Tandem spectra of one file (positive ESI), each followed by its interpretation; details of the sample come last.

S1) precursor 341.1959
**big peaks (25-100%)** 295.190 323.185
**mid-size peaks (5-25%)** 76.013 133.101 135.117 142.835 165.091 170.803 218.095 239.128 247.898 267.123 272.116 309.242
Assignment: Ion formula probably C18H29O6+. Confidence 0.63. RT = 22.4 min.
Fragment ions: m/z 133.101 C10H13+ | m/z 135.117 C10H15+ | m/z 165.091 C10H13O2+ | m/z 239.128 C13H19O4+ | m/z 267.123 C14H19O5+ (C4H10O lost) | m/z 295.190 C17H27O4+ (CH2O2 lost) | m/z 323.185 C18H27O5+ (H2O lost)

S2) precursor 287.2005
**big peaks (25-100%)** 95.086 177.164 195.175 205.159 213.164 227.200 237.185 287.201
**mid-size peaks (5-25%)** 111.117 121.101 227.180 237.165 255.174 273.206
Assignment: Ion formula C19H27O2+; adduct and structure open. Confidence 1.00. RT = 22.7 min.
Fragment ions: m/z 95.086 C7H11+ | m/z 111.117 C8H15+ | m/z 121.101 C9H13+ | m/z 177.164 C13H21+ | m/z 195.175 C13H23O+ (C6H4O lost) | m/z 205.159 C14H21O+ (C5H6O lost) | m/z 213.164 C16H21+ (C3H6O2 lost) | m/z 227.180 C17H23+ (C2H4O2 lost) | m/z 237.165 C18H21+ (CH6O2 lost) | m/z 237.185 C15H25O2+ (C4H2 lost) | m/z 255.174 C18H23O+ (CH4O lost) | m/z 287.201 precursor

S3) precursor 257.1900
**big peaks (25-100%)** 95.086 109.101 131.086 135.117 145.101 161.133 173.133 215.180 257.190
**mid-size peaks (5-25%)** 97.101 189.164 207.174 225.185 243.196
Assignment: Ion formula C18H25O+; adduct and structure open. Confidence 1.00. RT = 22.5 min.
Fragment ions: m/z 95.086 C7H11+ | m/z 97.101 C7H13+ | m/z 109.101 C8H13+ | m/z 131.086 C10H11+ | m/z 135.117 C10H15+ | m/z 145.101 C11H13+ | m/z 161.133 C12H17+ (C6H8O lost) | m/z 173.133 C13H17+ (C5H8O lost) | m/z 189.164 C14H21+ (C4H4O lost) | m/z 207.174 C14H23O+ (C4H2 lost) | m/z 215.180 C16H23+ (C2H2O lost) | m/z 257.190 precursor

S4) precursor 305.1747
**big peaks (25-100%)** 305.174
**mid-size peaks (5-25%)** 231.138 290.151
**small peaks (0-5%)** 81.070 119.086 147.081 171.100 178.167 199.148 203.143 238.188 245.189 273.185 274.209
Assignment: Ion formula C18H25O4+; adduct and structure open. Confidence 0.99. RT = 23.2 min.
Fragment ions: m/z 81.070 C6H9+ | m/z 119.086 C9H11+ | m/z 147.081 C10H11O+ | m/z 199.148 C15H19+ | m/z 203.143 C14H19O+ | m/z 231.138 C15H19O2+ (C3H6O2 lost) | m/z 290.151 C17H22O4+• | m/z 305.174 precursor

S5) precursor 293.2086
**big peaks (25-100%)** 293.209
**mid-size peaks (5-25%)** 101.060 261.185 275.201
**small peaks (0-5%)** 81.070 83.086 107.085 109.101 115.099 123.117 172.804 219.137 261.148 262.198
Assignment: C16H30NaO3+; most likely C16H30O3 as [M+Na]+. No structure assigned. Likely class: Fatty Acyls. This ion alone may not settle the call. Confidence 0.92. RT = 22.6 min.
Fragment ions: m/z 81.070 C6H9+ | m/z 83.086 C6H11+ | m/z 101.060 C5H9O2+ | m/z 107.085 C8H11+ | m/z 109.101 C8H13+ | m/z 123.117 C9H15+ | m/z 293.209 precursor

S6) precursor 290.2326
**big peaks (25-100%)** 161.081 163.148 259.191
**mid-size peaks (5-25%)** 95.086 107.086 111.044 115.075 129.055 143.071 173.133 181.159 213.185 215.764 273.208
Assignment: C15H32NO4+; most likely C15H28O4 as [M+NH4]+. No structure assigned. Likely class: Fatty Acyls. Confidence 0.96. RT = 22.9 min.
Possible structures for C15H28O4 [M+NH4]+ (probability): Dimethyl brassylate, COC(=O)CCCCCCCCCCCC(=O)OC, p=0.18 | not listed, p=0.82
Fragment ions: m/z 95.086 C7H11+ | m/z 107.086 C8H11+ | m/z 111.044 C6H7O2+ | m/z 115.075 C6H11O2+ | m/z 129.055 C6H9O3+ | m/z 143.071 C7H11O3+ | m/z 161.081 C7H13O4+ | m/z 163.148 C12H19+ | m/z 173.133 C13H17+ | m/z 181.159 C12H21O+ | m/z 213.185 C13H25O2+ (C2H7NO2 lost) | m/z 259.191 C14H27O4+ (CH5N lost)

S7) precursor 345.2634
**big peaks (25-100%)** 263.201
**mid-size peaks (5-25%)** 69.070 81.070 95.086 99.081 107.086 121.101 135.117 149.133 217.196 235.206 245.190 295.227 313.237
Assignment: C19H37O5+; most likely C19H36O5 as [M+H]+. No structure assigned. Likely class: Fatty Acyls. Confidence 0.98. RT = 22.7 min.
Fragment ions: m/z 69.070 C5H9+ | m/z 81.070 C6H9+ | m/z 95.086 C7H11+ | m/z 99.081 C6H11O+ | m/z 107.086 C8H11+ | m/z 121.101 C9H13+ | m/z 135.117 C10H15+ | m/z 149.133 C11H17+ | m/z 217.196 C16H25+ | m/z 235.206 C16H27O+ | m/z 245.190 C17H25O+ | m/z 263.201 C17H27O2+ (C2H10O3 lost) | m/z 295.227 C18H31O3+ (CH6O2 lost) | m/z 313.237 C18H33O4+ (CH4O lost)

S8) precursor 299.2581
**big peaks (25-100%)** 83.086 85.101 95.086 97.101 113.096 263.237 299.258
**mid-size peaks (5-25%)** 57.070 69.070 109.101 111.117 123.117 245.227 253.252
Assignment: Level 3: related to FA 18:2, with +H2O (+18.0106 Da). That gives C18H35O3+. The formula is firmer than the structure. RT = 22.9 min.
Fragment ions: m/z 57.070 C4H9+ | m/z 69.070 C5H9+ | m/z 83.086 C6H11+ | m/z 85.101 C6H13+ | m/z 95.086 C7H11+ | m/z 97.101 C7H13+ | m/z 109.101 C8H13+ | m/z 111.117 C8H15+ | m/z 113.096 C7H13O+ | m/z 123.117 C9H15+ | m/z 245.227 C18H29+ (3 H2O lost) | m/z 263.237 C18H31O+ (2 H2O lost) | m/z 299.258 precursor

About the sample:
Source given for the study: environmental samples
Extract: PPL solid-phase extraction
Method: laboratory 24
Material: algae extract 5% in marine DOM
Dataset: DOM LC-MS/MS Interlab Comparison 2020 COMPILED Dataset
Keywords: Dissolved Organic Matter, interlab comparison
